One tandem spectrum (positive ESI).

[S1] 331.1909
strong (>30%): 149.0598 [C9H9O2+]
medium (5-30%): 105.0331 [C7H5O+] 131.0012 149.0171 167.0219 177.0099
weak (<5%): 153.0562 201.1278 [C14H17O+]
Annotation: Composition C20H27O4+; not identified further. (p = 0.95). Observed at 5.7 min.
Structure candidates for C20H26O4 [M+H]+, most likely first: 9% COc1ccc(C=CC(=O)OCC=C(C)C)cc1OCC=C(C)C; 3% C=C(C)CCOC(=O)C=Cc1ccc(OC)c(OCC=C(C)C)c1; 88% not listed

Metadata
Source given for the study: food metagenome
Instrument: maXis
Sample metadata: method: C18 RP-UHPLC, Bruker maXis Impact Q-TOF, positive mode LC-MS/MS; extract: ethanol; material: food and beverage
Data set: Global Foodomics dataset 3500
Accession: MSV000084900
